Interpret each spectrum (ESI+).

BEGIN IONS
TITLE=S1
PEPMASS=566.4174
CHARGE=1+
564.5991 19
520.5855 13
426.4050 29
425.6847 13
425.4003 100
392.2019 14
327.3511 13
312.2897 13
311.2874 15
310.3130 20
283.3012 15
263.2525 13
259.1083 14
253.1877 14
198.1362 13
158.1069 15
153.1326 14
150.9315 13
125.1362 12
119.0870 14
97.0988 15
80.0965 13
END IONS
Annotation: Level 3: LPE 24:0 | C29H60NO7P | [M+H]+. RT = 584 s.
Peak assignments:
- 259.1083: C12H20O4P+
- 312.2897: C19H38NO2+
- 425.4003: C27H53O3+

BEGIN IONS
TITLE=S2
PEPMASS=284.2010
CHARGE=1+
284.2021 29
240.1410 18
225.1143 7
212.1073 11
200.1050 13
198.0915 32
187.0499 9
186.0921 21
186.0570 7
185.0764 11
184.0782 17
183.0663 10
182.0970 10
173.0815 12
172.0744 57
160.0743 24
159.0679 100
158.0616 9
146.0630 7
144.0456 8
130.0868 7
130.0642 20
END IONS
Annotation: Likely formula C19H25NO ([M+H]+, ion C19H26NO+). Class: Quinolines and derivatives. RT = 373 s.
Peak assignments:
- 130.0642: C9H8N+
- 160.0743: C10H10NO+
- 172.0744: C11H10NO+
- 182.0970: C13H12N+
- 186.0921: C12H12NO+ loss of C7H14
- 198.0915: C13H12NO+ loss of C6H14
- 200.1050: C13H14NO+ loss of C6H12
- 212.1073: C14H14NO+ loss of C5H12
- 284.2021: C19H26NO+ precursor
Ranked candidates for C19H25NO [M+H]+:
- CCCCCCCC=CCc1cc(=O)c2ccccc2[nH]1 (in silico), p=0.10
- something else, p=0.90

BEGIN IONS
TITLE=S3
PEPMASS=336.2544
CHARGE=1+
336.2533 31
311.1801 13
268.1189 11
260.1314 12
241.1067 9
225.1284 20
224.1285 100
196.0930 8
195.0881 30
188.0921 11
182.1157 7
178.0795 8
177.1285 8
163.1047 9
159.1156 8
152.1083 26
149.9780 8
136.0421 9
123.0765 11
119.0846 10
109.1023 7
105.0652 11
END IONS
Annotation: Ion formula C20H34NO3+; adduct and structure open. RT = 501 s.
Peak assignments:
- 119.0846: C9H11+
- 159.1156: C12H15+
- 182.1157: C10H16NO2+
- 224.1285: C12H18NO3+
- 336.2533: C20H34NO3+ precursor

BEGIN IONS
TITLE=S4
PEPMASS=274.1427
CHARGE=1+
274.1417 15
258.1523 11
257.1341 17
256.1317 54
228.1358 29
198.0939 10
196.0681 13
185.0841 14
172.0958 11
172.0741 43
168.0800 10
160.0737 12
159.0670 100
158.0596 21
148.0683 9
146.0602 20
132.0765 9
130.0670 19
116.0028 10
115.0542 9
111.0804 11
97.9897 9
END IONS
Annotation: Likely formula C16H19NO3 ([M+H]+, ion C16H20NO3+). RT = 239 s.
Peak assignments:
- 111.0804: C7H11O+
- 115.0542: C9H7+
- 146.0602: C9H8NO+
- 158.0596: C10H8NO+
- 160.0737: C10H10NO+
- 168.0800: C12H10N+
- 172.0741: C11H10NO+
- 172.0958: C8H14NO3+
- 228.1358: C15H18NO+ loss of CH2O2
- 256.1317: C16H18NO2+ loss of H2O
- 274.1417: C16H20NO3+ precursor
Ranked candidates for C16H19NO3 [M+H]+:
- O=C(O)CCCCCCc1cc(=O)c2ccccc2[nH]1 (in silico), p=0.12
- 2-hexyl-4-oxo-3H-quinoline-3-carboxylic acid, CCCCCCC1=Nc2ccccc2C(=O)C1C(=O)O, p=0.04
- something else, p=0.84

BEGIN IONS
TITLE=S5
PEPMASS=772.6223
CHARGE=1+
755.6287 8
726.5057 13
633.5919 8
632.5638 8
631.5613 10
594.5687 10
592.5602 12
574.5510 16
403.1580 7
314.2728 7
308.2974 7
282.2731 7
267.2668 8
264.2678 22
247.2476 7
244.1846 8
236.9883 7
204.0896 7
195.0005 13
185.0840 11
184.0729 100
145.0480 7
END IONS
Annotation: Lipid: PC O-36:2 (C44H86NO7P, [M+H]+). Sum composition; the individual chains are not resolved. RT = 501 s.
Peak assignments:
- 145.0480: C6H9O4+
- 184.0729: C5H15NO4P+
- 264.2678: C18H34N+
- 267.2668: C18H35O+
- 574.5510: C38H72NO2+
- 631.5613: C41H75O4+
- 633.5919: C38H82O4P+

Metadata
Source given for the study: Homo sapiens
Mass spectrometer: maXis
Preparation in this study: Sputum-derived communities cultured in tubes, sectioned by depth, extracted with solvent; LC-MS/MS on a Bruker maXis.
Material: sputum culture section
Treatment: untreated
Data set: 3D WinCF Tubes
Tags: cystic fibrosis
